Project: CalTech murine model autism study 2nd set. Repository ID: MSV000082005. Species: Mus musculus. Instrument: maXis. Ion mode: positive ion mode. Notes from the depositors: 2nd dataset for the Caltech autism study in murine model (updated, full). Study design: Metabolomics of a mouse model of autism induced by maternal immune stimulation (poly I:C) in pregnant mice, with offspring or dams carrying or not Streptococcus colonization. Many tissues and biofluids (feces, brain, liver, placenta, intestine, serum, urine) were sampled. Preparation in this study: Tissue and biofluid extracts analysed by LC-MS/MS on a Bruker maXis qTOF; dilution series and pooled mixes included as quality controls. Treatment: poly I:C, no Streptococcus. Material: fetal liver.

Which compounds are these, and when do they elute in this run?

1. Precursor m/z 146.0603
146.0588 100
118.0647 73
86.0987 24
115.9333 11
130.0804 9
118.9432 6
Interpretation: Composition C9H8NO+; not identified further. May be an in-source fragment. Retention 1.8 min.
Peak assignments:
  146.0588 C9H8NO+ precursor
  118.0647 C8H8N+

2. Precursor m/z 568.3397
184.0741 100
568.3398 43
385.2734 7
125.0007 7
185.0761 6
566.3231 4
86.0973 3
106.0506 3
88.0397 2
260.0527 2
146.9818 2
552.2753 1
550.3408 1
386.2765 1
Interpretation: Composition C30H51NO7P+; not identified further. Retention 7.9 min.
Peak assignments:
  568.3398 C30H51NO7P+ precursor
  184.0741 C5H15NO4P+
  125.0007 C2H6O4P+

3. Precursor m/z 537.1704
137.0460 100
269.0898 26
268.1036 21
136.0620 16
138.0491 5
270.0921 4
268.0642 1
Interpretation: Composition C20H25N8O10+; not identified further. Retention 0.6 min.
Peak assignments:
  137.0460 C5H5N4O+
  136.0620 C5H6N5+
Ranked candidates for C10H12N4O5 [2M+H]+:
  Inosine, O=c1nc[nH]c2c1ncn2C1OC(CO)C(O)C1O: 30%
  something else: 70%

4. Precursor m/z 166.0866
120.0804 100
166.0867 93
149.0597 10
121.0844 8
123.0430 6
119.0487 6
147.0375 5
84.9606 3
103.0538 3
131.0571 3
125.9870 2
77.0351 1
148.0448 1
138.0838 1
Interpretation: C9H11NO2, seen as [M+H]+; assigned to Phenylalanine, NC(Cc1ccccc1)C(=O)O. Retention 0.5 min.
Peak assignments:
  166.0867 C9H12NO2+ precursor
  149.0597 C9H9O2+
  123.0430 C7H7O2+
  120.0804 C8H10N+ phenylalanine immonium
  119.0487 C8H7O+
Ranked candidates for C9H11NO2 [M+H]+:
  Phenylalanine, NC(Cc1ccccc1)C(=O)O: 91%
  something else: 9%

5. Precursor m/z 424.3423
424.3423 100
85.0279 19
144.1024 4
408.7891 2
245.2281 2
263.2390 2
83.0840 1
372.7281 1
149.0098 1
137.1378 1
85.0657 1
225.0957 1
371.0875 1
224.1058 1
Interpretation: Composition C25H46NO4+; not identified further. Retention 8.4 min.
Peak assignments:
  424.3423 C25H46NO4+ precursor
  245.2281 C18H29+
  144.1024 C7H14NO2+
  85.0657 C5H9O+
  85.0279 C4H5O2+

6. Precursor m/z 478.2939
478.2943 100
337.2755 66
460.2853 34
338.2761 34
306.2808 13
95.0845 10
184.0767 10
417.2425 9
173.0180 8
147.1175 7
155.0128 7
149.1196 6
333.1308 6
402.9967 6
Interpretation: Composition C23H45NO7P+; not identified further. Likely class: Glycerophospholipids. Retention 7.9 min.
Peak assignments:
  478.2943 C23H45NO7P+ precursor
  460.2853 C23H43NO6P+
  417.2425 C21H38O6P+
  337.2755 C21H37O3+
  306.2808 C20H36NO+
  184.0767 C12H10NO+
  147.1175 C11H15+
  95.0845 C7H11+

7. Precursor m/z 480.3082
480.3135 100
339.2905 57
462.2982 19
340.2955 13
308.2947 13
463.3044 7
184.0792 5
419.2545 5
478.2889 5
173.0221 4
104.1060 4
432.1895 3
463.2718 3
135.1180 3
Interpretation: The ion is best explained as C23H47NO7P+. Retention 8.4 min.
Peak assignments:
  480.3135 C23H47NO7P+ precursor
  462.2982 C23H45NO6P+
  419.2545 C21H40O6P+
  339.2905 C21H39O3+
  308.2947 C20H38NO+
  104.1060 C5H14NO+

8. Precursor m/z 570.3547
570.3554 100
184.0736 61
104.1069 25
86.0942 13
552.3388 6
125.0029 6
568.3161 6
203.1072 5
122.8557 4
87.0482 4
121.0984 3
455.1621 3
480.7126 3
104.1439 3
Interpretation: Level 3: LPC 22:5 | C30H52NO7P | [M+H]+. Retention 8.4 min.
Peak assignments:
  570.3554 C30H53NO7P+ precursor
  203.1072 C13H15O2+
  184.0736 C5H15NO4P+
  104.1069 C5H14NO+

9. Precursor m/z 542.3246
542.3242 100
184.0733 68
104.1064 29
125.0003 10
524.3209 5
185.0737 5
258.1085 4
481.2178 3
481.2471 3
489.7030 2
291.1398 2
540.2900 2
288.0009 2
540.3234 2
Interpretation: Lipid: LPC 20:5 (C28H48NO7P, [M+H]+). The chain is known only by its carbons and double bonds. Retention 7.6 min.
Peak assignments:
  542.3242 C28H49NO7P+ precursor
  258.1085 C8H21NO6P+
  184.0733 C5H15NO4P+
  125.0003 C2H6O4P+
  104.1064 C5H14NO+

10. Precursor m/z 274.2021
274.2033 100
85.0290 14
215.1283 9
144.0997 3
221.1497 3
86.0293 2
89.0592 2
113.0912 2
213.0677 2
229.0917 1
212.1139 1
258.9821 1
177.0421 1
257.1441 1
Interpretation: Composition C14H28NO4+; not identified further. Likely class: Fatty Acyls. Retention 4.5 min.
Peak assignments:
  274.2033 C14H28NO4+ precursor
  215.1283 C11H19O4+
  85.0290 C4H5O2+

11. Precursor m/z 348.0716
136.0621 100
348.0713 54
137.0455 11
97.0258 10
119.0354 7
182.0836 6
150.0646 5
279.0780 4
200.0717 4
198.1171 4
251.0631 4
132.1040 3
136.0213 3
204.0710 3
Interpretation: adenosine 5'-monophosphate, Nc1ncnc2c1ncn2C1OC(COP(=O)(O)O)C(O)C1O or a close isomer (C10H14N5O7P, [M+H]+). Retention 0.4 min.
Peak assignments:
  348.0713 C10H15N5O7P+ precursor
  136.0621 C5H6N5+
  119.0354 C5H3N4+
Ranked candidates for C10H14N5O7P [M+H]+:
  adenosine 5'-monophosphate, Nc1ncnc2c1ncn2C1OC(COP(=O)(O)O)C(O)C1O: 44%
  2'-Adenylic acid, Nc1ncnc2c1ncn2C1OC(CO)C(O)C1OP(=O)(O)O: 12%
  7-(5-O-phosphono-ribofuranosyl)-7H-purin-2-amine, N=c1nc2ncn(C3OC(COP(=O)(O)O)C(O)C3O)c2c[nH]1: 6%
  Nc1ncnc2c1ncn2C1(O)OCC(OCP(=O)(O)O)C1O: 6%
  3'-AMP, Nc1ncnc2c1ncn2C1OC(CO)C(OP(=O)(O)O)C1O: 6%
  something else: 26%

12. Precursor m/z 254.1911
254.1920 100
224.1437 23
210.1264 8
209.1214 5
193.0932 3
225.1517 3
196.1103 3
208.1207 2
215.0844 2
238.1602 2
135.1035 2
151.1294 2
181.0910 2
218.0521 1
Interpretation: Composition C18H24N+; not identified further. Retention 5.3 min.
Peak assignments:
  254.1920 C18H24N+ precursor
  238.1602 C17H20N+
  225.1517 C16H19N+•
  224.1437 C16H18N+
  210.1264 C15H16N+

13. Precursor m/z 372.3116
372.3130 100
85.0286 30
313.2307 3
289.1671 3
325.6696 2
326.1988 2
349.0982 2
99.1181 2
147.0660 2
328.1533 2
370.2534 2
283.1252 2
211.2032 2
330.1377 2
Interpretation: Composition C21H42NO4+; not identified further. Retention 7.9 min.
Peak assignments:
  372.3130 C21H42NO4+ precursor
  147.0660 C6H11O4+
  85.0286 C4H5O2+

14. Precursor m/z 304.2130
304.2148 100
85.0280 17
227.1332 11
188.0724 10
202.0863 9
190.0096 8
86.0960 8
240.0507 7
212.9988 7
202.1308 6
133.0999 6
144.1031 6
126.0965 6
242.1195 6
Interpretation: Level 3: CAR 8:0;O | C15H29NO5 | [M+H]+. Retention 4.2 min.
Peak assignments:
  304.2148 C15H30NO5+ precursor
  86.0960 C5H12N+
  85.0280 C4H5O2+

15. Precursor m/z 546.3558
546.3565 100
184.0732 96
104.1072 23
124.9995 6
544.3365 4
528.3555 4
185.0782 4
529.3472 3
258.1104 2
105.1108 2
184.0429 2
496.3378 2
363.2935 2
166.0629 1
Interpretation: Fragments are those of a lysophosphatidylcholine. Mass fits LPC 20:3, C28H52NO7P, as [M+H]+. Retention 8.3 min.
Peak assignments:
  546.3565 C28H53NO7P+ precursor
  184.0732 C5H15NO4P+
  124.9995 C2H6O4P+
  104.1072 C5H14NO+

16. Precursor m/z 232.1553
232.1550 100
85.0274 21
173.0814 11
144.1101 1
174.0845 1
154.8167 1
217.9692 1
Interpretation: Composition C11H22NO4+; not identified further. Retention 1.3 min.
Peak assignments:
  232.1550 C11H22NO4+ precursor
  173.0814 C8H13O4+
  85.0274 C4H5O2+

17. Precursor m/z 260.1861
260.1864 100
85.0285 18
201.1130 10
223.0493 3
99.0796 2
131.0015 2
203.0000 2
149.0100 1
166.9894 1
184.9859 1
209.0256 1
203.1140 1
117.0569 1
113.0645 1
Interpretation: Composition C13H26NO4+; not identified further. Retention 4.0 min.
Peak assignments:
  260.1864 C13H26NO4+ precursor
  201.1130 C10H17O4+
  99.0796 C6H11O+
  85.0285 C4H5O2+

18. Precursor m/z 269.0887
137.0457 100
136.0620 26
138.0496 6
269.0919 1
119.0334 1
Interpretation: C10H12N4O5, seen as [M+H]+; assigned to Inosine, O=c1nc[nH]c2c1ncn2C1OC(CO)C(O)C1O. Retention 0.6 min.
Peak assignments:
  137.0457 C5H5N4O+ (*n1cnc2c(=O)nc[nH]c21)
  136.0620 C7H8N2O+•
Ranked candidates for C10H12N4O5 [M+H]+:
  Inosine, O=c1nc[nH]c2c1ncn2C1OC(CO)C(O)C1O: 91%
  something else: 9%

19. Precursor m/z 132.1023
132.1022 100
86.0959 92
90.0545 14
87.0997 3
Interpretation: Likely formula C6H13NO2 ([M+H]+, ion C6H14NO2+). Retention 0.3 min.
Peak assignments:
  132.1022 C6H14NO2+ precursor
  90.0545 C3H8NO2+
  86.0959 C5H12N+
Ranked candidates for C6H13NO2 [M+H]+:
  2-(propylamino)propanoic acid, CCCNC(C)C(=O)O: 10%
  Leucine, CC(C)CC(N)C(=O)O: 9%
  something else: 81%

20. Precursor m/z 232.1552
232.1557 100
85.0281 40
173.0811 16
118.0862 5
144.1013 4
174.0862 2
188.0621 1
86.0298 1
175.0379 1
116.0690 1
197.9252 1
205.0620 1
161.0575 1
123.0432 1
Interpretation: Level 3: CAR 4:0 | C11H21NO4 | [M+H]+. Retention 0.3 min.
Peak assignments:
  232.1557 C11H22NO4+ precursor
  173.0811 C8H13O4+
  144.1013 C7H14NO2+
  118.0862 C5H12NO2+
  85.0281 C4H5O2+

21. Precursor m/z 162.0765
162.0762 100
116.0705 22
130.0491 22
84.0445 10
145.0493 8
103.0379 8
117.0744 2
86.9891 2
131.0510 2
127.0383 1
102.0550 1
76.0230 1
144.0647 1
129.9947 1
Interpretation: Likely formula C6H11NO4 ([M+H]+, ion C6H12NO4+). Retention 0.3 min.
Peak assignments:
  162.0762 C6H12NO4+ precursor
  145.0493 C6H9O4+
  144.0647 C6H10NO3+
  130.0491 C5H8NO3+
  127.0383 C6H7O3+
  116.0705 C5H10NO2+
  103.0379 C4H7O3+
  102.0550 C4H8NO2+
  84.0445 C4H6NO+
Ranked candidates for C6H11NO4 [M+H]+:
  Glutamic acid gamma methyl ester, COC(=O)CCC(N)C(=O)O: 30%
  something else: 70%

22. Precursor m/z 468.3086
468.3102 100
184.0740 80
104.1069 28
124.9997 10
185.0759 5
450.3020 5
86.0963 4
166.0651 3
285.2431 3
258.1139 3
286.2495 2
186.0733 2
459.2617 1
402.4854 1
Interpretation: lysophosphatidylcholine; LPC 14:0; C22H46NO7P; [M+H]+. The spectrum gives chain length, not branching or attachment site. Retention 7.5 min.
Peak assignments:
  468.3102 C22H47NO7P+ precursor
  184.0740 C5H15NO4P+
  166.0651 C12H8N+
  124.9997 C2H6O4P+
  104.1069 C5H14NO+
  86.0963 C5H12N+

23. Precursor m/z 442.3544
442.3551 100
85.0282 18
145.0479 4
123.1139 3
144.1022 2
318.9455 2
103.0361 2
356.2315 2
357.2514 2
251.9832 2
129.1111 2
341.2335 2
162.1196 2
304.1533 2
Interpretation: Fragments are those of a acylcarnitine. Mass fits CAR 18:1;O, C25H47NO5, as [M+H]+. Retention 8.1 min.
Peak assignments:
  442.3551 C25H48NO5+ precursor
  341.2335 C19H33O5+
  144.1022 C7H14NO2+
  85.0282 C4H5O2+

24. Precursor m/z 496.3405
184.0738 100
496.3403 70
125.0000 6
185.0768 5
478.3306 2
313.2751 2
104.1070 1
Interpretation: Composition C24H51NO7P+; not identified further. Retention 8.1 min.
Peak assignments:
  496.3403 C24H51NO7P+ precursor
  184.0738 C5H15NO4P+
  125.0000 C2H6O4P+

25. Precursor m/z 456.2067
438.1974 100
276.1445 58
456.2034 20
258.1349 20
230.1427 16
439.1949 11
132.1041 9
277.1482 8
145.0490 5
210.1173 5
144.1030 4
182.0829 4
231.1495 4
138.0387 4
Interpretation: Likely formula C18H33NO12 ([M+H]+, ion C18H34NO12+). Retention 0.5 min.
Peak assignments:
  438.1974 C18H32NO11+
  276.1445 C12H22NO6+
  258.1349 C12H20NO5+
  145.0490 C6H9O4+
  144.1030 C7H14NO2+
Ranked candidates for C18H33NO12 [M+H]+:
  CC(C)CC(NCC1(O)OCC(O)C(OC2OC(CO)C(O)C(O)C2O)C1O)C(=O)O: 30%
  CC(C)CC(NCC1(O)OC(CO)C(OC2OC(CO)C(O)C(O)C2O)C1O)C(=O)O: 20%
  something else: 50%

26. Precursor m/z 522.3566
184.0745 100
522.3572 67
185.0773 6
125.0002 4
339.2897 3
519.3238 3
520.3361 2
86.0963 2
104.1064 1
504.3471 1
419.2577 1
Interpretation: Composition C26H53NO7P+; not identified further. Retention 8.3 min.
Peak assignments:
  522.3572 C26H53NO7P+ precursor
  125.0002 C2H6O4P+

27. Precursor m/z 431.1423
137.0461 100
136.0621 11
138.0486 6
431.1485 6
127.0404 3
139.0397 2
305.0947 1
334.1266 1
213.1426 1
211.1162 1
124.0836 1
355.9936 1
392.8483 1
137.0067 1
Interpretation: Likely formula C16H22N4O10 ([M+H]+, ion C16H23N4O10+). Retention 0.8 min.
Peak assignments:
  137.0461 C5H5N4O+
  136.0621 C7H8N2O+•

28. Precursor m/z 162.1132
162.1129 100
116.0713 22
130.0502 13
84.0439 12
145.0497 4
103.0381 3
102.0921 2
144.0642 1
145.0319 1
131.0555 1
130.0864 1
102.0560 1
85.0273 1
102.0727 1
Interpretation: Composition C7H16NO3+; not identified further. Retention 0.3 min.
Peak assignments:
  162.1129 C7H16NO3+ precursor
  130.0864 C6H12NO2+
  116.0713 C5H10NO2+
  103.0381 C4H7O3+
  102.0921 C5H12NO+
  84.0439 C4H6NO+

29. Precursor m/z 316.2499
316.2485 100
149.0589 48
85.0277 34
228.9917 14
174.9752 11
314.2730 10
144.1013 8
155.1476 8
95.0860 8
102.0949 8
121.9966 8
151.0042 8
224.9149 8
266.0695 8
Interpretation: Lipid: CAR 10:0 (C17H33NO4, [M+H]+). Retention 6.2 min.
Peak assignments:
  316.2485 C17H34NO4+ precursor
  149.0589 C9H9O2+
  144.1013 C7H14NO2+
  95.0860 C7H11+
  85.0277 C4H5O2+

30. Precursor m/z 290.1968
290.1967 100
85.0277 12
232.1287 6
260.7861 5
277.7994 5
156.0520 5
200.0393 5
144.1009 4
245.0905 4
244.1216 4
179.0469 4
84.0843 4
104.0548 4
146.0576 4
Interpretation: Fragments are those of a acylcarnitine. Mass fits CAR 7:0;O, C14H27NO5, as [M+H]+. Retention 3.4 min.
Peak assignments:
  290.1967 C14H28NO5+ precursor
  144.1009 C7H14NO2+
  85.0277 C4H5O2+
